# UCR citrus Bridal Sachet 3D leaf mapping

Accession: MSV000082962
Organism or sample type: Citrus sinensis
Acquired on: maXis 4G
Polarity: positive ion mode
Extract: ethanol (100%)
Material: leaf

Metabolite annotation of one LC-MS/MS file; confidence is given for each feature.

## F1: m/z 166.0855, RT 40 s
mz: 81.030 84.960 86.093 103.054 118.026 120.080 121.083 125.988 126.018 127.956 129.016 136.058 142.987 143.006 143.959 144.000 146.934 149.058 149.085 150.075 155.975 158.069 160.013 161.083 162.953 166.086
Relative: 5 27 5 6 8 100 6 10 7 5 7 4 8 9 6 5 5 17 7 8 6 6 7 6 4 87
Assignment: C9H12NO2+; most likely C9H11NO2 as [M+H]+. No structure assigned.
Candidates, with the chance of each: Cinnamic acid, O=C(O)C=Cc1ccccc1 as [M+NH4]+ 10%; Phenylalanine, NC(Cc1ccccc1)C(=O)O as [M+H]+ 9%; other 81%
Peaks: 103.054: C8H7+ loss of CH5NO2; 120.080: C8H10N+ loss of CH2O2; 149.058: C9H9O2+ loss of NH3; 166.086: C9H12NO2+ precursor

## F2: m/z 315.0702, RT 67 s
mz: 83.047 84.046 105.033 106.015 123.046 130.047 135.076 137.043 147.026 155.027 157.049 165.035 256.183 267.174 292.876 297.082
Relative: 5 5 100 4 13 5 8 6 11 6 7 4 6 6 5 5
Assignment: Ion formula C13H15O9+; adduct and structure open. This ion alone may not settle the call.
Peaks: 105.033: C7H5O+; 137.043: C4H9O5+; 157.049: C7H9O4+

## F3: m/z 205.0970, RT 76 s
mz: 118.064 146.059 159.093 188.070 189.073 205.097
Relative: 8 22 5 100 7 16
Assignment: Putatively Tryptophan (C11H12N2O2, [M+H]+): NC(Cc1c[nH]c2ccccc12)C(=O)O The spectrum does not separate it from O=C(O)CNCc1c[nH]c2ccccc12.
Peaks: 118.064: C8H8N+ loss of C3H5NO2; 146.059: C9H8NO+ loss of C2H5NO; 188.070: C11H10NO2+ loss of NH3; 205.097: C11H13N2O2+ precursor

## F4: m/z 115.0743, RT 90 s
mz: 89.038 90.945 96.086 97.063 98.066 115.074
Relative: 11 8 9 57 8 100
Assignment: C6H11O2+; most likely C6H10O2 as [M+H]+. No structure assigned.
Peaks: 97.063: C6H9O+ loss of H2O; 115.074: C6H11O2+ precursor

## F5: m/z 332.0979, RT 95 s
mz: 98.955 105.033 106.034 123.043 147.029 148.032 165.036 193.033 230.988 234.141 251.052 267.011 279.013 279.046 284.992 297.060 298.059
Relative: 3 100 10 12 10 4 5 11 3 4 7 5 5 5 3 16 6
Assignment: C13H18NO9+; most likely C13H14O9 as [M+NH4]+. No structure assigned.
Candidates for C13H14O9 [M+NH4]+, with the chance of each: 2-benzoyloxy-3,4,5-trihydroxyhexanedioic acid, O=C(OC(C(=O)O)C(O)C(O)C(O)C(=O)O)c1ccccc1 30%; other 70%
Peaks: 105.033: C7H5O+; 123.043: C7H7O2+; 147.029: C5H7O5+; 193.033: C6H9O7+; 251.052: C12H11O6+ loss of CH7NO3; 297.060: C13H13O8+ loss of H2O + NH3

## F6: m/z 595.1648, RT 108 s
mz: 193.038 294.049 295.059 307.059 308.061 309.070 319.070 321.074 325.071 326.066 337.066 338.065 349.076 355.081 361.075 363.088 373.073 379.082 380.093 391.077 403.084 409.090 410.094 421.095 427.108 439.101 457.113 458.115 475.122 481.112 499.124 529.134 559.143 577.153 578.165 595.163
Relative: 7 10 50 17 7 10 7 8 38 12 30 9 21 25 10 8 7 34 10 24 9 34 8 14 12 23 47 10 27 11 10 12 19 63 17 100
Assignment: Level 3: C27H30O15 | [M+H]+ | Vicenin 2 or isomer | C(O)C1OC(c2c(O)c(C3OC(CO)C(O)C(O)C3O)c3oc(-c4ccc(O)cc4)cc(=O)c3c2O)C(O)C(O)C1O The spectrum does not separate it from 5,7-dihydroxy-3-(4-hydroxyphenyl)-6,8-bis[3,4,5-trihydroxy-6-(hydroxymethyl)oxan-2-yl]chromen-4-one (O=c1c(-c2ccc(O)cc2)coc2c(C3OC(CO)C(O)C(O)C3O)c(O)c(C3OC(CO)C(O)C(O)C3O)c(O)c12).
Peaks: 295.059: C17H11O5+; 307.059: C18H11O5+; 321.074: C19H13O5+; 325.071: C18H13O6+; 349.076: C13H17O11+; 355.081: C19H15O7+; 361.075: C14H17O11+; 403.084: C16H19O12+; 421.095: C16H21O13+; 475.122: C23H23O11+; 481.112: C25H21O10+; 499.124: C25H23O11+ loss of C2H8O4; 529.134: C26H25O12+ loss of CH6O3; 559.143: C27H27O13+ loss of 2 H2O; 577.153: C27H29O14+ loss of H2O; 595.163: C27H31O15+ precursor

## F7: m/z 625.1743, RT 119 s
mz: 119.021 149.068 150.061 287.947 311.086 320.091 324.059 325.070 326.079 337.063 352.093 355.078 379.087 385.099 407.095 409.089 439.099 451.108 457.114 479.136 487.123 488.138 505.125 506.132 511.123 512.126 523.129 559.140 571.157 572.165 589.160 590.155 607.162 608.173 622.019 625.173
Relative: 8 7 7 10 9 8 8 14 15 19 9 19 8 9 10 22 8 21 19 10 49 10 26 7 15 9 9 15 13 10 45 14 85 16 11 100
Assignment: Ion formula C28H33O16+; adduct and structure open.
Peaks: 325.070: C18H13O6+; 355.078: C19H15O7+; 379.087: C14H19O12+; 385.099: C13H21O13+; 407.095: C19H19O10+; 451.108: C17H23O14+; 523.129: C20H27O16+; 559.140: C27H27O13+ loss of CH6O3; 607.162: C28H31O15+ loss of H2O; 625.173: C28H33O16+ precursor

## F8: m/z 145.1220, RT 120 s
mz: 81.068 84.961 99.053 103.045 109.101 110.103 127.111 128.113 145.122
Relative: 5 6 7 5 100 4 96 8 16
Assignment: C8H17O2+; most likely C8H16O2 as [M+H]+. No structure assigned.
Candidates for C8H16O2 [M+H]+, with the chance of each: Tetrahydro-2,5-dimethyl-2H-pyranmethanol, CC1CCC(C)(CO)OC1 13%; other 87%
Peaks: 81.068: C6H9+ loss of C2H8O2; 109.101: C8H13+ loss of 2 H2O; 127.111: C8H15O+ loss of H2O; 145.122: C8H17O2+ precursor

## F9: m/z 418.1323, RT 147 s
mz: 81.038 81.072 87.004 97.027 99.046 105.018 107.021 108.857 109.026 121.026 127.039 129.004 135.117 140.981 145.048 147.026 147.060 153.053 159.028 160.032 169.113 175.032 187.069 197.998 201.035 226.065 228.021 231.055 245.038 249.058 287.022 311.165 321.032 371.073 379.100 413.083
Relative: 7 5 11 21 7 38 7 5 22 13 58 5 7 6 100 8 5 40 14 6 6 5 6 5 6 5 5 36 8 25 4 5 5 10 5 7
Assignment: C17H24NO11+; most likely C17H20O11 as [M+NH4]+. No structure assigned.
Candidates for C17H20O11 [M+NH4]+, with the chance of each: COC(=O)c1ccccc1OC1OC(COC(=O)CC(=O)O)C(O)C(O)C1O (in silico) 11%; other 89%
Peaks: 97.027: C5H5O2+; 105.018: C3H5O4+; 109.026: C6H5O2+; 127.039: C6H7O3+; 129.004: CH5O7+; 135.117: C10H15+; 145.048: C6H9O4+; 153.053: C8H9O3+; 159.028: C6H7O5+; 249.058: C9H13O8+

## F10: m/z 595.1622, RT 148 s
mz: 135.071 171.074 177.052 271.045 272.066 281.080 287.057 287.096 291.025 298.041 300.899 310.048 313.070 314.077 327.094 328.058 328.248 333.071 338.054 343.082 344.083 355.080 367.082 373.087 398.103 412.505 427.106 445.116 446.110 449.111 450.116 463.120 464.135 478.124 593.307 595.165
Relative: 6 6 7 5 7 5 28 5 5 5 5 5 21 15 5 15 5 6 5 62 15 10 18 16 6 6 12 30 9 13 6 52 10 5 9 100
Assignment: Ion formula C27H31O15+; adduct and structure open.
Peaks: 177.052: C10H9O3+; 271.045: C11H11O8+; 281.080: C17H13O4+; 287.057: C15H11O6+; 287.096: C9H19O10+; 313.070: C17H13O6+; 327.094: C11H19O11+; 343.082: C18H15O7+; 355.080: C19H15O7+; 367.082: C20H15O7+; 373.087: C19H17O8+; 427.106: C15H23O14+; 463.120: C22H23O11+; 595.165: C27H31O15+ precursor

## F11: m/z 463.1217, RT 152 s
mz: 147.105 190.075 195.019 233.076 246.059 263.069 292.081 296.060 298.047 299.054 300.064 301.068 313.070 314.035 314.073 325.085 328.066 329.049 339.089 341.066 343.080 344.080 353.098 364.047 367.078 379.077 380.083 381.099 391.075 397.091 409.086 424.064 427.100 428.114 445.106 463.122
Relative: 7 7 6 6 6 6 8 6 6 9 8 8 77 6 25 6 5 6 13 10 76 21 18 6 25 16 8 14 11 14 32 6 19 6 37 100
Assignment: Ion formula C22H23O11+; adduct and structure open.
Peaks: 263.069: C17H11O3+; 299.054: C16H11O6+; 301.068: C16H13O6+; 313.070: C17H13O6+; 329.049: C13H13O10+; 341.066: C18H13O7+; 343.080: C18H15O7+; 353.098: C20H17O6+; 367.078: C20H15O7+ loss of C2H8O4; 379.077: C21H15O7+ loss of CH8O4; 381.099: C21H17O7+ loss of CH6O4; 397.091: C21H17O8+ loss of CH6O3; 409.086: C22H17O8+ loss of 3 H2O; 427.100: C22H19O9+ loss of 2 H2O; 463.122: C22H23O11+ precursor

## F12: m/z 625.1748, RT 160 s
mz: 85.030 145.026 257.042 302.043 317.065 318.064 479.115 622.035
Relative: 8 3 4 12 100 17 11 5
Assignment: [M+H]+ of C28H32O16. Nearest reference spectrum isorhamnetin-3-O-rutinoside, c1(O)cc(O)c2c(=O)c(OC3OC(COC4OC(C)C(O)C(O)C4O)C(O)C(O)C3O)c(-c3ccc(O)c(OC)c3)oc2c1; the fit is partial, so an isomer is as likely. Could also be Isorhamnetin 3-O-neohesperidoside (COc1cc(-c2oc3cc(O)cc(O)c3c(=O)c2OC2OC(CO)C(O)C(O)C2OC2OC(C)C(O)C(O)C2O)ccc1O).
Peaks: 317.065: C16H13O7+

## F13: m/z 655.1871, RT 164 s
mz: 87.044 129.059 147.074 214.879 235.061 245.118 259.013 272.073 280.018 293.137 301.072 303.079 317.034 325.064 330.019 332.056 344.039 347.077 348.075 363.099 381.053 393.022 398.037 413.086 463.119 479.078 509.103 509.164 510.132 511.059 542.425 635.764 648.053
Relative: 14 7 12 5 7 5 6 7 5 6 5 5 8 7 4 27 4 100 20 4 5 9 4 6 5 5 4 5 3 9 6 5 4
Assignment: Ion formula C29H35O17+; adduct and structure open.
Peaks: 87.044: C4H7O2+; 235.061: C12H11O5+; 245.118: C15H17O3+; 293.137: C16H21O5+; 301.072: C16H13O6+; 347.077: C17H15O8+; 381.053: C9H17O16+; 413.086: C21H17O9+; 463.119: C22H23O11+; 479.078: C21H19O13+; 509.103: C26H21O11+; 509.164: C24H29O12+

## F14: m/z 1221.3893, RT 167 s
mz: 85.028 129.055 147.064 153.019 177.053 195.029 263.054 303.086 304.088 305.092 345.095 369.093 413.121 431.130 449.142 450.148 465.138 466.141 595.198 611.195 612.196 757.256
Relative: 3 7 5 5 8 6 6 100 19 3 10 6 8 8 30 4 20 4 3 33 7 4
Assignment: Ion formula C56H69O30+; adduct and structure open.
Candidates for C28H34O15 [2M+H]+, with the chance of each: Hesperidin, COc1ccc(C2CC(=O)c3c(O)cc(OC4OC(COC5OC(C)C(O)C(O)C5O)C(O)C(O)C4O)cc3O2)cc1O 30%; Neohesperidin, COc1ccc(C2CC(=O)c3c(O)cc(OC4OC(CO)C(O)C(O)C4OC4OC(C)C(O)C(O)C4O)cc3O2)cc1O 15%; Clematin, COc1cc(C2CC(=O)c3c(O)cc(OC4OC(COC5OC(C)C(O)C(O)C5O)C(O)C(O)C4O)cc3O2)ccc1O 4%; other 51%
Peaks: 129.055: C6H9O3+; 147.064: C6H11O4+; 153.019: C7H5O4+; 177.053: C10H9O3+; 195.029: C9H7O5+; 263.054: C13H11O6+; 303.086: C16H15O6+; 345.095: C18H17O7+; 413.121: C22H21O8+; 431.130: C22H23O9+; 449.142: C22H25O10+; 465.138: C22H25O11+

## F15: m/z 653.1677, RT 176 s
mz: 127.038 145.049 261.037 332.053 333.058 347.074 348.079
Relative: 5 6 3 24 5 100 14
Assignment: Ion formula C29H33O17+; adduct and structure open.
Peaks: 127.038: C6H7O3+; 145.049: C6H9O4+; 347.074: C17H15O8+

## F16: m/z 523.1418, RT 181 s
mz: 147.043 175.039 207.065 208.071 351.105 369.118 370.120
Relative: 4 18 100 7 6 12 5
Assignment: C24H27O13+; most likely C24H26O13 as [M+H]+. No structure assigned.
Peaks: 147.043: C9H7O2+; 175.039: C10H7O3+; 207.065: C11H11O4+; 351.105: C17H19O8+; 369.118: C17H21O9+

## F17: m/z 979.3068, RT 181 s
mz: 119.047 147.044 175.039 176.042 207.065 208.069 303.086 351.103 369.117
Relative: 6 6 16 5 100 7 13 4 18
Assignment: Ion formula C45H55O24+; adduct and structure open.
Peaks: 119.047: C8H7O+; 147.044: C9H7O2+; 175.039: C10H7O3+; 207.065: C11H11O4+; 303.086: C16H15O6+; 369.117: C17H21O9+

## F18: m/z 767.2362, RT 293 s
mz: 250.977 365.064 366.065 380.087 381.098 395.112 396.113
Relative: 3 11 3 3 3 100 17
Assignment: Ion formula C40H40NaO14+; adduct and structure open.
